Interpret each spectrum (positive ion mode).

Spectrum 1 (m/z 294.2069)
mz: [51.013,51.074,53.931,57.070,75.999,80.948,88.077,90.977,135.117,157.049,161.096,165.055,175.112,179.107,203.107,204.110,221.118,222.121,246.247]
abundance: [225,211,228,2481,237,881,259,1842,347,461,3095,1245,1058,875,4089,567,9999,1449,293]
ann: [null,null,null,"C4H9+",null,null,null,null,null,null,"C11H13O+ loss of C6H15NO2","C9H9O3+ loss of C8H19N","C12H15O+ loss of C5H13NO2","C11H15O2+ loss of C6H13NO",null,null,"C13H17O3+ loss of C4H11N",null,null]
Interpretation: Ion formula C17H28NO3+; adduct and structure open. Eluted at 5.4 min.

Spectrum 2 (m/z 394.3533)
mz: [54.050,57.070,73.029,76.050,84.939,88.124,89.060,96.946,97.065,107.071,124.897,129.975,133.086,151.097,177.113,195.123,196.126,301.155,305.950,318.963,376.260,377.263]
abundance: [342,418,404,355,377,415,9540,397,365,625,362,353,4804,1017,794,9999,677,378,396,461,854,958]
ann: [null,"C4H9+","C3H5O2+",null,null,null,null,null,null,"C4H11O3+",null,null,null,"C6H15O4+",null,"C8H19O5+ loss of C13H29N",null,null,null,null,null,null]
Interpretation: Ion C21H48NO5+, likely [M+NH4]+ of C21H44O5; structure open. Class: Organooxygen compounds. Eluted at 7.0 min.
Ranked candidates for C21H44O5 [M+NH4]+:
  2-[2-[2-(2-tridecoxyethoxy)ethoxy]ethoxy]ethanol, CCCCCCCCCCCCCOCCOCCOCCOCCO (13%)
  2-[2-[2-(2-tridecan-7-yloxyethoxy)ethoxy]ethoxy]ethanol, CCCCCCC(CCCCCC)OCCOCCOCCOCCO (6%)
  CCCCCCCCCCCC(C)OCCOCCOCCOCCO (in silico) (4%)
  something else (77%)

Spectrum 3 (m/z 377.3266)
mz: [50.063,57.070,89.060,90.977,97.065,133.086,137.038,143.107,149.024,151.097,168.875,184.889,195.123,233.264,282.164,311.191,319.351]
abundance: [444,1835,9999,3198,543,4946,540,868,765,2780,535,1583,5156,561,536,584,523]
ann: [null,"C4H9+",null,null,"C6H9O+",null,null,"C8H15O2+",null,"C6H15O4+",null,null,"C8H19O5+ loss of C13H26",null,null,null,null]
Interpretation: Ion C21H45O5+, likely [M+H]+ of C21H44O5; structure open. Class: Organooxygen compounds. Eluted at 6.2 min.
Ranked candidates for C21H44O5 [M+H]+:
  2-[2-[2-(2-tridecoxyethoxy)ethoxy]ethoxy]ethanol, CCCCCCCCCCCCCOCCOCCOCCOCCO (46%)
  2-[2-[2-[2-(11-methyldodecoxy)ethoxy]ethoxy]ethoxy]ethanol, CC(C)CCCCCCCCCCOCCOCCOCCOCCO (3%)
  something else (51%)

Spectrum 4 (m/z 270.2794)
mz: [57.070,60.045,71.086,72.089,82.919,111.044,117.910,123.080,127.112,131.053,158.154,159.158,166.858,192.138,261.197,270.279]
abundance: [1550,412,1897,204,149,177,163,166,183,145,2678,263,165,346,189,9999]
ann: ["C4H9+","C2H6NO+","C5H11+ loss of C12H25NO",null,null,null,null,null,"C8H15O+ loss of C9H21N",null,"C9H20NO+ loss of C8H16",null,null,null,null,"C17H36NO+ precursor"]
Interpretation: Ion C17H36NO+, likely [M+H]+ of C17H35NO; structure open. Eluted at 6.5 min.
Ranked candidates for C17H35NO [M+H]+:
  N,N-bis(2-ethylhexyl)formamide, CCCCC(CC)CN(C=O)CC(CC)CCCC (28%)
  N,N-dioctylformamide, CCCCCCCCN(C=O)CCCCCCCC (6%)
  N-octylnonanamide, CCCCCCCCNC(=O)CCCCCCCC (4%)
  something else (62%)

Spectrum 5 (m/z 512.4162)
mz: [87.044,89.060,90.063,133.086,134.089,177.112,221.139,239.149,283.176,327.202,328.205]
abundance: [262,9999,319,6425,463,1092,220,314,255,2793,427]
ann: [null,"C4H9O2+",null,"C6H13O3+",null,"C8H17O4+",null,null,null,"C14H31O8+ loss of C12H27N",null]
Interpretation: Ion C26H58NO8+, likely [M+NH4]+ of C26H54O8; structure open. Class: Organooxygen compounds. Eluted at 5.8 min.
Ranked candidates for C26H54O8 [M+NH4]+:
  Dodecylheptaglycol, CCCCCCCCCCCCOCCOCCOCCOCCOCCOCCOCCO (30%)
  CCCCCCCCCCC(C)OCCOCCOCCOCCOCCOCCOCCO (in silico) (5%)
  something else (65%)

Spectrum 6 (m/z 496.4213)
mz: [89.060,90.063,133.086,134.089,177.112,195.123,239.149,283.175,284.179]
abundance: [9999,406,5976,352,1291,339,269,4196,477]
ann: [null,null,null,null,null,null,null,"C12H27O7+",null]
Interpretation: Ion C26H58NO7+, likely [M+NH4]+ of C26H54O7; structure open. Class: Organooxygen compounds. Eluted at 6.4 min.
Ranked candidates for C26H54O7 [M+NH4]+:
  3,6,9,12,15,18-Hexaoxadotriacontan-1-ol, CCCCCCCCCCCCCCOCCOCCOCCOCCOCCOCCO (30%)
  CCCCCCCCCCCCC(C)OCCOCCOCCOCCOCCOCCO (in silico) (7%)
  something else (63%)

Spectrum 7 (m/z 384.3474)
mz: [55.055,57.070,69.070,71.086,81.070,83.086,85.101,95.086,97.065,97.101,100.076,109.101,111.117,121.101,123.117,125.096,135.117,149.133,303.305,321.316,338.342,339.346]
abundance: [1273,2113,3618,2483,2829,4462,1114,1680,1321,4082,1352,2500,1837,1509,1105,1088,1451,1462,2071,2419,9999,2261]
ann: ["C4H7+","C4H9+","C5H9+","C5H11+","C6H9+","C6H11+","C6H13+","C7H11+","C6H9O+","C7H13+","C5H10NO+","C8H13+","C8H15+","C9H13+","C9H15+","C8H13O+","C10H15+","C11H17+","C22H39+ loss of CH7NO3","C22H41O+ loss of CH5NO2","C22H44NO+ loss of CH2O2",null]
Interpretation: Ion C23H46NO3+, likely [M+H]+ of C23H45NO3; structure open. Eluted at 6.9 min.

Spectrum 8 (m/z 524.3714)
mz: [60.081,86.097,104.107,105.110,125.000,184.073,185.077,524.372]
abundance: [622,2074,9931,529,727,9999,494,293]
ann: ["C3H10N+","C5H12N+","C5H14NO+",null,"C2H6O4P+","C5H15NO4P+",null,"C26H55NO7P+ precursor"]
Interpretation: lysophosphatidylcholine; LPC 18:0; C26H54NO7P; [M+H]+. Eluted at 5.6 min.

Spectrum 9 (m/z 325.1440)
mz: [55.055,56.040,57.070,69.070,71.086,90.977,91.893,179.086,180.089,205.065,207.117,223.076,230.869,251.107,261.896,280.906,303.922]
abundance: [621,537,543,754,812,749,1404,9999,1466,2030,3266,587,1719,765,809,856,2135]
ann: ["C4H7+",null,"C4H9+","C5H9+","C5H11+",null,null,"C14H11+ loss of C6H10O4",null,"C15H9O+ loss of C5H12O3","C16H15+ loss of C4H6O4","C15H11O2+ loss of C5H10O2",null,"C17H15O2+ loss of C3H6O2",null,null,null]
Interpretation: Ion C20H21O4+, likely [M+H]+ of C20H20O4; structure open. Eluted at 5.3 min.
Ranked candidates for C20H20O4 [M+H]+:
  CCOC(=O)C1(C(=O)OCC)Cc2ccccc2-c2ccccc21 (in silico) (13%)
  ethyl 9-(2-ethoxy-2-oxoethyl)fluorene-9-carboxylate, CCOC(=O)CC1(C(=O)OCC)c2ccccc2-c2ccccc21 (3%)
  diethyl 9,10-dihydrophenanthrene-2,7-dicarboxylate, CCOC(=O)c1ccc2c(c1)CCc1cc(C(=O)OCC)ccc1-2 (3%)
  CCOC(=O)C1c2ccccc2-c2ccccc2C1C(=O)OCC (in silico) (3%)
  something else (78%)

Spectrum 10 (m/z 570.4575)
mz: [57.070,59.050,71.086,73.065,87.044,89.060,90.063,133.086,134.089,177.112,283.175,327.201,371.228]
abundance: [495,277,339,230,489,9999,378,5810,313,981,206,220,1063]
ann: ["C4H9+",null,null,null,"C4H7O2+","C4H9O2+",null,"C6H13O3+",null,"C8H17O4+",null,null,"C16H35O9+ loss of C13H29N"]
Interpretation: Ion C29H64NO9+, likely [M+NH4]+ of C29H60O9; structure open. Eluted at 6.0 min.
Ranked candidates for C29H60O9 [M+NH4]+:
  CCCCCCCCCCCC(C)OCCOCCOCCOCCOCCOCCOCCOCCO (26%)
  CCCCCCCCCCCCCOCCOCCOCCOCCOCCOCCOCCOCCO (14%)
  CCCCCCCCCCC(CC)OCCOCCOCCOCCOCCOCCOCCOCCO (in silico) (4%)
  CCCCCCC(CCCCCC)OCCOCCOCCOCCOCCOCCOCCOCCO (in silico) (3%)
  something else (53%)

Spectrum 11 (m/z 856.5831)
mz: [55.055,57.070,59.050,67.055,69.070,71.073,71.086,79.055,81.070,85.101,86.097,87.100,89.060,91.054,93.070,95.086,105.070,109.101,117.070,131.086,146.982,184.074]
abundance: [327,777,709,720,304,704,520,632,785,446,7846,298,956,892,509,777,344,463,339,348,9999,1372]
ann: [null,"C4H9+","C3H7O+","C5H7+",null,null,"C5H11+","C6H7+","C6H9+","C6H13+","C5H12N+",null,null,"C7H7+","C7H9+","C7H11+",null,"C8H13+",null,null,"C2H5NaO4P+",null]
Interpretation: [M+Na]+ of PC 40:6, C48H84NO8P. Eluted at 6.8 min.

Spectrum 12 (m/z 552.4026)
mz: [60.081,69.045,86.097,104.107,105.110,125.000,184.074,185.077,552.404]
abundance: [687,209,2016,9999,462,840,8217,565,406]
ann: ["C3H10N+",null,"C5H12N+","C5H14NO+",null,"C2H6O4P+","C5H15NO4P+",null,"C28H59NO7P+ precursor"]
Interpretation: Fragments are those of a lysophosphatidylcholine. Mass fits LPC 20:0, C28H58NO7P, as [M+H]+. Eluted at 6.2 min.

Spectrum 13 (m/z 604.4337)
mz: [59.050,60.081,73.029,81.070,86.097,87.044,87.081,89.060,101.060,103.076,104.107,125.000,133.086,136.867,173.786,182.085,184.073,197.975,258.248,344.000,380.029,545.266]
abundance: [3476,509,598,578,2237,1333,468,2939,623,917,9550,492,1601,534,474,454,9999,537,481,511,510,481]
ann: ["C3H7O+","C3H10N+","C3H5O2+","C6H9+","C5H12N+","C4H7O2+","C5H11O+",null,"C5H9O2+","C5H11O2+","C5H14NO+","C2H6O4P+",null,null,null,null,"C5H15NO4P+",null,null,null,null,null]
Interpretation: LPC 24:2, C32H62NO7P, [M+H]+; lysophosphatidylcholine by its class-specific fragments. Eluted at 6.4 min.

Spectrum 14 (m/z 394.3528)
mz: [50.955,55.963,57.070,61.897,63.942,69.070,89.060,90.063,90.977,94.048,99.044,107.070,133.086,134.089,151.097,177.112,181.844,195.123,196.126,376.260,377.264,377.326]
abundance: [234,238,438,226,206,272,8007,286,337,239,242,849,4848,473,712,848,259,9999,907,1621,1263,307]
ann: [null,null,"C4H9+",null,null,null,null,null,null,null,null,"C4H11O3+",null,null,"C6H15O4+",null,null,"C8H19O5+ loss of C13H29N",null,null,null,null]
Interpretation: Ion C21H48NO5+, likely [M+NH4]+ of C21H44O5; structure open. Class: Organooxygen compounds. Eluted at 6.4 min.
Ranked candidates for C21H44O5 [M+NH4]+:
  2-[2-[2-(2-tridecoxyethoxy)ethoxy]ethoxy]ethanol, CCCCCCCCCCCCCOCCOCCOCCOCCO (13%)
  2-[2-[2-(2-tridecan-7-yloxyethoxy)ethoxy]ethoxy]ethanol, CCCCCCC(CCCCCC)OCCOCCOCCOCCO (6%)
  CCCCCCCCCCCC(C)OCCOCCOCCOCCO (in silico) (4%)
  something else (77%)

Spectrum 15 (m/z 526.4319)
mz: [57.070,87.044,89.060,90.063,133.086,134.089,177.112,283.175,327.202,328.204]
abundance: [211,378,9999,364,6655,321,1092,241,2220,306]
ann: [null,null,null,null,null,null,null,null,"C14H31O8+ loss of C13H29N",null]
Interpretation: Ion C27H60NO8+, likely [M+NH4]+ of C27H56O8; structure open. Eluted at 6.1 min.
Ranked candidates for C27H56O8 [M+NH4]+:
  CCCCCCCCCCCCCOCCOCCOCCOCCOCCOCCOCCO (19%)
  CCCCCCCCCCCC(C)OCCOCCOCCOCCOCCOCCOCCO (in silico) (10%)
  something else (71%)

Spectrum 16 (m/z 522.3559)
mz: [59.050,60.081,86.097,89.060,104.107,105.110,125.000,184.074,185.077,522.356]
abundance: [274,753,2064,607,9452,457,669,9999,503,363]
ann: [null,"C3H10N+","C5H12N+",null,"C5H14NO+",null,"C2H6O4P+","C5H15NO4P+",null,"C26H53NO7P+ precursor"]
Interpretation: LPC 18:1, C26H52NO7P, [M+H]+; lysophosphatidylcholine by its class-specific fragments. Eluted at 5.3 min.

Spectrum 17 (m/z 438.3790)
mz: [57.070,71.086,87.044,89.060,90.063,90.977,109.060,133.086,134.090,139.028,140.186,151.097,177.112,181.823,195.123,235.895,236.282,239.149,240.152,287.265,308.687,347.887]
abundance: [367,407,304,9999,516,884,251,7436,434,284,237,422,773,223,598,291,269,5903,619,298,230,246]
ann: [null,"C5H11+",null,null,null,null,null,null,null,null,null,"C6H15O4+",null,null,"C8H19O5+",null,null,"C10H23O6+ loss of C13H29N",null,null,null,null]
Interpretation: Ion C23H52NO6+, likely [M+NH4]+ of C23H48O6; structure open. Class: Organooxygen compounds. Eluted at 6.4 min.
Ranked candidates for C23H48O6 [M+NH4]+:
  2-[2-[2-[2-(2-tridecoxyethoxy)ethoxy]ethoxy]ethoxy]ethanol, CCCCCCCCCCCCCOCCOCCOCCOCCOCCO (13%)
  CCCCCCCCCCCC(C)OCCOCCOCCOCCOCCO (in silico) (8%)
  CCCCCCCC(CCCCC)OCCOCCOCCOCCOCCO (3%)
  something else (76%)

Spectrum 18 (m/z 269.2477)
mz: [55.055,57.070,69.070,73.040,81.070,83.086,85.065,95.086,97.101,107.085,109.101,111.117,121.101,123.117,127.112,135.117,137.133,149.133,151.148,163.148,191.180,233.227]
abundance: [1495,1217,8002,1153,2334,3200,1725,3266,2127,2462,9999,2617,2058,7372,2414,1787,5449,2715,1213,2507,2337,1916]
ann: ["C4H7+","C4H9+","C5H9+",null,"C6H9+ loss of C11H24O2","C6H11+ loss of C11H22O2","C5H9O+ loss of C12H24O","C7H11+ loss of C10H22O2","C7H13+ loss of C10H20O2","C8H11+ loss of C9H22O2","C8H13+ loss of C9H20O2","C8H15+ loss of C9H18O2","C9H13+ loss of C8H20O2","C9H15+ loss of C8H18O2","C8H15O+ loss of C9H18O","C10H15+ loss of C7H18O2","C10H17+ loss of C7H16O2",null,"C11H19+ loss of C6H14O2",null,"C14H23+ loss of C3H10O2","C17H29+ loss of 2 H2O"]
Interpretation: Ion C17H33O2+, likely [M+H]+ of C17H32O2; structure open. Eluted at 5.5 min.
Ranked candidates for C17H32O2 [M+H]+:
  CC(O)CC1C(C)(O)CCC2C(C)(C)CCCC21C (16%)
  something else (84%)

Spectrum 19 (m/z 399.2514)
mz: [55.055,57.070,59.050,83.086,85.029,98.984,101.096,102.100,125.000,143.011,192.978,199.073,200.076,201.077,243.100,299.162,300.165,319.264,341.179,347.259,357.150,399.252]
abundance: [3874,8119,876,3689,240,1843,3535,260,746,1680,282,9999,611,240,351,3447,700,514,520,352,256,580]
ann: ["C4H7+","C4H9+ from *CCCC","C3H7O+","C6H11+",null,"H4O4P+","C6H13O+ from *CCOCCCC",null,"C2H6O4P+","C2H8O5P+",null,"C6H16O5P+",null,null,null,"C12H28O6P+ from *OP(=O)(OCCOCCCC)OCCOCCCC",null,null,null,null,null,"C18H40O7P+ precursor"]
Interpretation: Tri(butoxyethyl)phosphate, CCCCOCCOP(=O)(OCCOCCCC)OCCOCCCC; C18H39O7P, [M+H]+. No standard was run. Class: Organic phosphoric acids and derivatives. Eluted at 5.4 min.
Ranked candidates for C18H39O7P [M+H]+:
  Tri(butoxyethyl)phosphate, CCCCOCCOP(=O)(OCCOCCCC)OCCOCCCC (96%)
  something else (4%)

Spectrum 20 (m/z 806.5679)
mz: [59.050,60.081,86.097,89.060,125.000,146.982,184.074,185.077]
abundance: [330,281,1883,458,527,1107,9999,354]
ann: [null,null,"C5H12N+",null,"C2H6O4P+",null,"C5H15NO4P+",null]
Interpretation: [M+H]+ of PC 38:6, C46H80NO8P. Eluted at 6.4 min.

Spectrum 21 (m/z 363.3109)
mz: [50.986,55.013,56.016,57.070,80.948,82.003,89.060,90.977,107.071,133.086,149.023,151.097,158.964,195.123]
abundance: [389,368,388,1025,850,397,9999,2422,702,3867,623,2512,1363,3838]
ann: [null,null,null,"C4H9+",null,null,null,null,"C4H11O3+",null,null,"C6H15O4+",null,"C8H19O5+ loss of C12H24"]
Interpretation: Ion C20H43O5+, likely [M+H]+ of C20H42O5; structure open. Class: Organooxygen compounds. Eluted at 5.9 min.
Ranked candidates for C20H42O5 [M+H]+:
  3,6,9,12-Tetraoxatetracosan-1-ol, CCCCCCCCCCCCOCCOCCOCCOCCO (30%)
  2-[2-[2-[2-(3-methylundecoxy)ethoxy]ethoxy]ethoxy]ethanol, CCCCCCCCC(C)CCOCCOCCOCCOCCO (3%)
  2-[2-[2-(2-dodecan-2-yloxyethoxy)ethoxy]ethoxy]ethanol, CCCCCCCCCCC(C)OCCOCCOCCOCCO (3%)
  something else (64%)

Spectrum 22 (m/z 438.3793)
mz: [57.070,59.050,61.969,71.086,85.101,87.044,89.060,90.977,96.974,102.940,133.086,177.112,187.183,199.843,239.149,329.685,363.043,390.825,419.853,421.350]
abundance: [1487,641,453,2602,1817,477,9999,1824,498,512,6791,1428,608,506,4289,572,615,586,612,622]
ann: ["C4H9+","C3H7O+",null,"C5H11+","C6H13+","C4H7O2+",null,null,null,null,null,null,null,null,"C10H23O6+ loss of C13H29N",null,null,null,null,null]
Interpretation: Ion C23H52NO6+, likely [M+NH4]+ of C23H48O6; structure open. Class: Organooxygen compounds. Eluted at 6.0 min.
Ranked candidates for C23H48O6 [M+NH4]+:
  2-[2-[2-[2-(2-tridecoxyethoxy)ethoxy]ethoxy]ethoxy]ethanol, CCCCCCCCCCCCCOCCOCCOCCOCCOCCO (30%)
  something else (70%)

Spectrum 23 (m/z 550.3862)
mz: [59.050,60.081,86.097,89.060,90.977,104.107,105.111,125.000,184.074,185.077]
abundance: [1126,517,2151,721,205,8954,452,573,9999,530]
ann: ["C3H7O+","C3H10N+","C5H12N+",null,null,"C5H14NO+",null,"C2H6O4P+","C5H15NO4P+",null]
Interpretation: lysophosphatidylcholine; LPC 20:1; C28H56NO7P; [M+H]+. Eluted at 5.7 min.

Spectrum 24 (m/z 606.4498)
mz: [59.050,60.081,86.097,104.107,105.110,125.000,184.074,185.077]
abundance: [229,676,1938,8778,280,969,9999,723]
ann: [null,"C3H10N+","C5H12N+","C5H14NO+",null,"C2H6O4P+","C5H15NO4P+",null]
Interpretation: lysophosphatidylcholine; LPC 24:1; C32H64NO7P; [M+H]+. Eluted at 6.8 min.

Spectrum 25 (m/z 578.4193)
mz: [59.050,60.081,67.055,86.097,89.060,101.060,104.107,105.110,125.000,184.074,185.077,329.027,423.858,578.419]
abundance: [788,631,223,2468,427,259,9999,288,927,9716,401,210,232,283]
ann: ["C3H7O+","C3H10N+",null,"C5H12N+",null,null,"C5H14NO+",null,"C2H6O4P+","C5H15NO4P+",null,null,null,"C30H61NO7P+ precursor"]
Interpretation: LPC 22:1, C30H60NO7P, [M+H]+; lysophosphatidylcholine by its class-specific fragments. Eluted at 6.2 min.

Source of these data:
Source: Mus musculus
Acquired on: Q Exactive
Preparation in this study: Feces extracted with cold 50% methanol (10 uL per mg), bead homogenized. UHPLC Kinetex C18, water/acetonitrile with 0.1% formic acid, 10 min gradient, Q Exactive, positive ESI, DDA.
Method: C18 positive mode DDA Q Exactive
Material: serum
Dataset: Maternal Infant Mouse Antibiotics
MassIVE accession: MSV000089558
